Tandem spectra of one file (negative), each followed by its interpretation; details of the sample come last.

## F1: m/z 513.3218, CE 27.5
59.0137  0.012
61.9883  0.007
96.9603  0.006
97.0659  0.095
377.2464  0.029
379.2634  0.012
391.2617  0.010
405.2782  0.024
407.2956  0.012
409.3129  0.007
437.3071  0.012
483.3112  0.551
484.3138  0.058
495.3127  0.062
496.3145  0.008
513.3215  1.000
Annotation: The ion is C31H45O6-.
Fragment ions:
  513.3215 C31H45O6- precursor
  495.3127 C31H43O5- (H2O lost)
  483.3112 C30H43O5- (CH2O lost)
  97.0659 C6H9O-

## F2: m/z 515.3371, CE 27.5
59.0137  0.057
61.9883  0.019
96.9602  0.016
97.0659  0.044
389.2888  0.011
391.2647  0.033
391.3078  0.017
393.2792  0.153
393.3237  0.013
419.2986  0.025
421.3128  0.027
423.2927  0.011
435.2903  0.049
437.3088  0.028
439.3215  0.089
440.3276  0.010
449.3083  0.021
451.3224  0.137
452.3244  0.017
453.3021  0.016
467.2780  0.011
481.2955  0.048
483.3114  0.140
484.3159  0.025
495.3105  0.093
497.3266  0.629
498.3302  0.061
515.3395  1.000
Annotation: The ion is C31H47O6-.
Fragment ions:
  515.3395 C31H47O6- precursor
  497.3266 C31H45O5- (H2O lost)
  483.3114 C30H43O5- (CH4O lost)
  481.2955 C30H41O5- (CH6O lost)
  451.3224 C30H43O3- (CH2O2 + H2O lost)
  439.3215 C29H43O3- (C2H4O3 lost)
  435.2903 C29H39O3- (C2H8O3 lost)
  421.3128 C29H41O2- (C2H6O4 lost)
  97.0659 C6H9O-
  59.0137 C2H3O2-

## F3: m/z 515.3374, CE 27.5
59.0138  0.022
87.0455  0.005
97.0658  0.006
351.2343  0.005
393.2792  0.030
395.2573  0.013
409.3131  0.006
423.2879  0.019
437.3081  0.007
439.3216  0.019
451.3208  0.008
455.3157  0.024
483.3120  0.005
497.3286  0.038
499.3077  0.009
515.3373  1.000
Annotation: The ion is C31H47O6-.
Fragment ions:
  515.3373 C31H47O6- precursor
  499.3077 C30H43O6- (CH4 lost)
  497.3286 C31H45O5- (H2O lost)
  483.3120 C30H43O5- (CH4O lost)
  439.3216 C29H43O3- (C2H4O3 lost)
  437.3081 C29H41O3- (C2H6O3 lost)
  409.3131 C28H41O2-
  351.2343 C24H31O2-
  97.0658 C6H9O-
  87.0455 C4H7O2-
  59.0138 C2H3O2-

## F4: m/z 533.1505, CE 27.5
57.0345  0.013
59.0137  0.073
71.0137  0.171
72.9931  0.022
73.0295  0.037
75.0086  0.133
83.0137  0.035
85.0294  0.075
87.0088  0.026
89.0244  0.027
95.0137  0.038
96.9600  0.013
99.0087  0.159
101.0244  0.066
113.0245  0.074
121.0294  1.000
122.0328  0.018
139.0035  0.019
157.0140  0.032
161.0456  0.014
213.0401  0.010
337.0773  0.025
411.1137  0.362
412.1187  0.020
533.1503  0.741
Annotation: The ion is C22H29O15-. Class: Organooxygen compounds.
Fragment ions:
  533.1503 C22H29O15- precursor
  121.0294 C7H5O2-
  113.0245 C5H5O3-
  101.0244 C4H5O3-
  99.0087 C4H3O3-
  85.0294 C4H5O2-
  75.0086 C2H3O3-
  71.0137 C3H3O2-
  59.0137 C2H3O2-

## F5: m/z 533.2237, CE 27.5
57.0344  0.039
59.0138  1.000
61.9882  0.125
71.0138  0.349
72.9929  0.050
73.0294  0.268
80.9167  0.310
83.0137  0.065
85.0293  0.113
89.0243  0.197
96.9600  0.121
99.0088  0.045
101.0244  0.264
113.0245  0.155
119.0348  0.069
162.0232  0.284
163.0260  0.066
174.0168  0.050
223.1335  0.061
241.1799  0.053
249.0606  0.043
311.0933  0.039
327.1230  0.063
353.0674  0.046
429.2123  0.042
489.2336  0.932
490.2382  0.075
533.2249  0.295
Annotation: The ion is C24H37O13-.
Fragment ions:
  533.2249 C24H37O13- precursor
  489.2336 C23H37O11- (CO2 lost)
  223.1335 C13H19O3-
  119.0348 C4H7O4-
  113.0245 C5H5O3-
  101.0244 C4H5O3-
  99.0088 C4H3O3-
  89.0243 C3H5O3-
  85.0293 C4H5O2-
  83.0137 C4H3O2-
  73.0294 C3H5O2-
  72.9929 C2HO3-
  71.0138 C3H3O2-
  59.0138 C2H3O2-

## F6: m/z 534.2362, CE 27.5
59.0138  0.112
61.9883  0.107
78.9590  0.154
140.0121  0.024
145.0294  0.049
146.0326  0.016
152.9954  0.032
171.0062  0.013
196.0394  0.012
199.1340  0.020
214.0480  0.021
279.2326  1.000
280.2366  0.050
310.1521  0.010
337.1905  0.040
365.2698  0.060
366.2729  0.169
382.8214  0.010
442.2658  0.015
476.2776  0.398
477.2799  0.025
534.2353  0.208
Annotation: No annotation.

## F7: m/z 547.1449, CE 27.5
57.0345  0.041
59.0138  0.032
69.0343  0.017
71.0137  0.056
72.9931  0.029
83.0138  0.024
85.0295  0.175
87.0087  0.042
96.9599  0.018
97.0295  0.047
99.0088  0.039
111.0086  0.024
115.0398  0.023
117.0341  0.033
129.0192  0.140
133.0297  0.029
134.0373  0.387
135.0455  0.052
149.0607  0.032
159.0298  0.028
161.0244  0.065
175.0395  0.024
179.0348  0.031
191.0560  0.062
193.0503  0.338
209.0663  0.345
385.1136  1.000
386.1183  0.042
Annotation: Likely formula C26H28O13 ([M-H]-, ion C26H27O13-).
Fragment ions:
  385.1136 C17H21O10-
  209.0663 C7H13O7-
  193.0503 C10H9O4-
  191.0560 C7H11O6-
  161.0244 C9H5O3-
  135.0455 C8H7O2-
  134.0373 C8H6O2-•
  129.0192 C5H5O4-
  97.0295 C5H5O2-
  87.0087 C3H3O3-
  85.0295 C4H5O2-
  71.0137 C3H3O2-
  57.0345 C3H5O-

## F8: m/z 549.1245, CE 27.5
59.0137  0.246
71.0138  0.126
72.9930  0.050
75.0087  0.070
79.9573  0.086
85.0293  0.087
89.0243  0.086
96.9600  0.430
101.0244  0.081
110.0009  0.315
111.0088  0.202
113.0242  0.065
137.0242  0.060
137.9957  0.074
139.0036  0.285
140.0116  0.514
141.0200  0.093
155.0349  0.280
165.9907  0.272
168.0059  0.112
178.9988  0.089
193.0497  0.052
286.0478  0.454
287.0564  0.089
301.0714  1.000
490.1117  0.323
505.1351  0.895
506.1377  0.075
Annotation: Likely formula C25H26O14 ([M-H]-, ion C25H25O14-).
Fragment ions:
  505.1351 C24H25O12- (CO2 lost)
  490.1117 C23H22O12-•
  301.0714 C16H13O6-
  287.0564 C15H11O6-
  168.0059 C7H4O5-•
  155.0349 C7H7O4-
  141.0200 C6H5O4-
  140.0116 C6H4O4-•
  137.0242 C7H5O3-
  113.0242 C5H5O3-
  111.0088 C5H3O3-
  101.0244 C4H5O3-
  89.0243 C3H5O3-
  85.0293 C4H5O2-
  75.0087 C2H3O3-
  72.9930 C2HO3-
  71.0138 C3H3O2-
  59.0137 C2H3O2-
Candidates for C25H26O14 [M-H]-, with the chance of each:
  COc1c(O)cc(O)c2c1OC(c1ccccc1OC1OC(COC(=O)CC(=O)O)C(O)C(O)C1O)CC2=O (in silico) 0.06
  COc1c(O)cc2c(c1O)C(=O)CC(c1ccccc1OC1OC(COC(=O)CC(=O)O)C(O)C(O)C1O)O2 (in silico) 0.04
  none of these 0.90

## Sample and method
Study organism: Bassia scoparia
Acquired on: Q Exactive
Dataset: Reference metabolome of Bassia scoparia, several tissues, redundant spectra removed
